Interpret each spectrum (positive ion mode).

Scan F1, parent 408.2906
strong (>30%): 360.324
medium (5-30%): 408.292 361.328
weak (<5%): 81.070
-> Unassigned. RT 289 s.

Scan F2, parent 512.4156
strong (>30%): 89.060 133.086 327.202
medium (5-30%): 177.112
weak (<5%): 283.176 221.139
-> Ion C26H58NO8+, likely [M+NH4]+ of C26H54O8; structure open. Likely class: Organooxygen compounds. RT 291 s.
Possible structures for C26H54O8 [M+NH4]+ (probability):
Dodecylheptaglycol, CCCCCCCCCCCCOCCOCCOCCOCCOCCOCCOCCO, p=0.30
CCCCCCCCCCC(C)OCCOCCOCCOCCOCCOCCOCCO (in silico), p=0.05
something else, p=0.65

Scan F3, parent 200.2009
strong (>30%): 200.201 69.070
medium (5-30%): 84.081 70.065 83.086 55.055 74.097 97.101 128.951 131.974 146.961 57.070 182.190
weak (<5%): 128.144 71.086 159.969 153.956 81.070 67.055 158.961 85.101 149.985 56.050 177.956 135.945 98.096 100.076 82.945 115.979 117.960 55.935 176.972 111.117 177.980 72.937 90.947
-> Ion C12H26NO+, likely [M+H]+ of C12H25NO; structure open. RT 291 s.

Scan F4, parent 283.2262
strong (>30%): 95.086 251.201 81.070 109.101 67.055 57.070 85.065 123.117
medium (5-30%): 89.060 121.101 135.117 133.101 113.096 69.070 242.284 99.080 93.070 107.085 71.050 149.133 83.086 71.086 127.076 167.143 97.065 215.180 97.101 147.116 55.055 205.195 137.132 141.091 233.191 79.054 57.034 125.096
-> Ion C17H31O3+, likely [M+H]+ of C17H30O3; structure open. RT 292 s.

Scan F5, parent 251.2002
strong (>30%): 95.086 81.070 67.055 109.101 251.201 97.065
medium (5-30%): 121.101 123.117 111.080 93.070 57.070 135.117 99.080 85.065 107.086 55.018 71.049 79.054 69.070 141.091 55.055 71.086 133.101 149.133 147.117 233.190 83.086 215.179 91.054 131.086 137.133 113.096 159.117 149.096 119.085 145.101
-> The ion is C16H27O2+. RT 293 s.

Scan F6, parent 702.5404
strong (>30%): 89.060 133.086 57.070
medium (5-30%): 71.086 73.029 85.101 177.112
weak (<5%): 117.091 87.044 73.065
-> Ion C35H76NO12+, likely [M+NH4]+ of C35H72O12; structure open. Likely class: Organooxygen compounds. RT 296 s.
Possible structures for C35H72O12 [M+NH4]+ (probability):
CCCCCCCCCCCCCOCCOCCOCCOCCOCCOCCOCCOCCOCCOCCOCCO, p=0.30
CC(C)CCCCCCCCCCOCCOCCOCCOCCOCCOCCOCCOCCOCCOCCOCCO, p=0.08
something else, p=0.62

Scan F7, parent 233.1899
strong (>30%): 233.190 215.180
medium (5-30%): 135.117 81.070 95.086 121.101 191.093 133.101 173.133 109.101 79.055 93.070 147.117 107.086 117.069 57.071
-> The ion is C16H25O+. RT 298 s.

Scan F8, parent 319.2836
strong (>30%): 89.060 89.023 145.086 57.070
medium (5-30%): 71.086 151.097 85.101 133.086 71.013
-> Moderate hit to Triethylene Glycol Monododecyl Ether, CCCCCCCCCCCCOCCOCCOCCO; C18H38O4 as [M+H]+. The formula is firmer than the structure. The spectrum does not place double bonds or branches. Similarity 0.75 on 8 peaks. RT 298 s.

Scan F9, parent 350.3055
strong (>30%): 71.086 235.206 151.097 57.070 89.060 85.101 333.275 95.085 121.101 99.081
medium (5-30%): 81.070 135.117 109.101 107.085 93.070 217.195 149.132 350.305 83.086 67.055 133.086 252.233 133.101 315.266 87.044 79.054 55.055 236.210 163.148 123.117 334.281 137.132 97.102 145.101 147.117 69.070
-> The ion is C22H40NO2+. RT 298 s.

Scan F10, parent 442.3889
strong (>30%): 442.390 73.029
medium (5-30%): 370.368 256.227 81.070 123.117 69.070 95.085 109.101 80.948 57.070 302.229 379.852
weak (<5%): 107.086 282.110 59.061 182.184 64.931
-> Ion formula probably C26H52NO4+. RT 300 s.

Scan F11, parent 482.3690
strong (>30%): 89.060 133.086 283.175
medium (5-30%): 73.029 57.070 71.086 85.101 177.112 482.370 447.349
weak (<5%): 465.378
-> Ion C24H52NO8+, likely [M+NH4]+ of C24H48O8; structure open. Likely class: Carboxylic acids and derivatives. RT 304 s.
Possible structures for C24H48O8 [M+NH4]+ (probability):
CCCCCCCCCCCOCCOCCOCCOCCOCCOCCOC=O (in silico), p=0.06
CCCCCCCCCCCC(=O)OCCOCCOCCOCCOCCOCCO, p=0.04
something else, p=0.90

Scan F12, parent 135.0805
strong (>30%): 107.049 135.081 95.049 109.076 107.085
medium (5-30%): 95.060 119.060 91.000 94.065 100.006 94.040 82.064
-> The ion is C9H11O+. RT 306 s.

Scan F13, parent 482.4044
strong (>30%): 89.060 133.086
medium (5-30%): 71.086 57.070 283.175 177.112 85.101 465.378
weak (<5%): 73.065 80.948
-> Ion C25H56NO7+, likely [M+NH4]+ of C25H52O7; structure open. Likely class: Organooxygen compounds. RT 310 s.
Possible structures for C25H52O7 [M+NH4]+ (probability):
CCCCCCCCCCCCCOCCOCCOCCOCCOCCOCCO, p=0.30
CC(C)CCCCCCCCCCOCCOCCOCCOCCOCCOCCO, p=0.11
something else, p=0.59

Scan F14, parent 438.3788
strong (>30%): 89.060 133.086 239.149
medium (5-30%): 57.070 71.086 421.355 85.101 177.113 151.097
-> Ion C23H52NO6+, likely [M+NH4]+ of C23H48O6; structure open. Likely class: Organooxygen compounds. RT 311 s.
Possible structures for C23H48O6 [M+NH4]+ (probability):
2-[2-[2-[2-(2-tridecoxyethoxy)ethoxy]ethoxy]ethoxy]ethanol, CCCCCCCCCCCCCOCCOCCOCCOCCOCCO, p=0.30
CCCCCCCCCCCC(C)OCCOCCOCCOCCOCCO (in silico), p=0.07
something else, p=0.63

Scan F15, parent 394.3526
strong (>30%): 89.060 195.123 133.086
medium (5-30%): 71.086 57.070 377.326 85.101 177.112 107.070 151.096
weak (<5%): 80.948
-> Ion C21H48NO5+, likely [M+NH4]+ of C21H44O5; structure open. Likely class: Organooxygen compounds. RT 313 s.
Possible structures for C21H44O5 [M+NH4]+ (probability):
2-[2-[2-(2-tridecoxyethoxy)ethoxy]ethoxy]ethanol, CCCCCCCCCCCCCOCCOCCOCCOCCO, p=0.30
2-[2-[2-[2-(11-methyldodecoxy)ethoxy]ethoxy]ethoxy]ethanol, CC(C)CCCCCCCCCCOCCOCCOCCOCCO, p=0.05
something else, p=0.65

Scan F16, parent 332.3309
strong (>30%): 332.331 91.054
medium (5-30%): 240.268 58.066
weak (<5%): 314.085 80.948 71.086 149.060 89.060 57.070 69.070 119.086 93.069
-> Benzyl-dimethyl-tetradecylammonium, CCCCCCCCCCCCCC[N+](C)(C)Cc1ccccc1 or a close isomer (C23H42N, [M]+). Likely class: Benzene and substituted derivatives. RT 315 s.
Possible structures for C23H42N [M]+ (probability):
Benzyl-dimethyl-tetradecylammonium, CCCCCCCCCCCCCC[N+](C)(C)Cc1ccccc1, p=0.94
something else, p=0.06

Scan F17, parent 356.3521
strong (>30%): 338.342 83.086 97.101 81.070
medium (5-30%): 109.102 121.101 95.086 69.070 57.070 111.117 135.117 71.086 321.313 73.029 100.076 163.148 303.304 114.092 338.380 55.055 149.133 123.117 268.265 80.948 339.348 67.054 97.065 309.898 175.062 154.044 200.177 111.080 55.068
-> The ion is C22H46NO2+. Likely class: Fatty Acyls. RT 316 s.

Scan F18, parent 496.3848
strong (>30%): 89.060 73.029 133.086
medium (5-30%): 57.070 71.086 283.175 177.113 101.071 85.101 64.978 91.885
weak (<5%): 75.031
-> Ion C25H54NO8+, likely [M+NH4]+ of C25H50O8; structure open. Likely class: Carboxylic acids and derivatives. RT 318 s.
Possible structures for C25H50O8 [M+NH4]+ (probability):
CCCCCCCCCCCCOCCOCCOCCOCCOCCOCCOC=O (in silico), p=0.18
something else, p=0.82

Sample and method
Source given for the study: environmental samples
Mass spectrometer: Q Exactive
Preparation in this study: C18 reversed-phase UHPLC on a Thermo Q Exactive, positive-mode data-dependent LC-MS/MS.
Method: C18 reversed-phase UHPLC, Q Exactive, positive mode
Dataset: EMP 500 Metabolomics
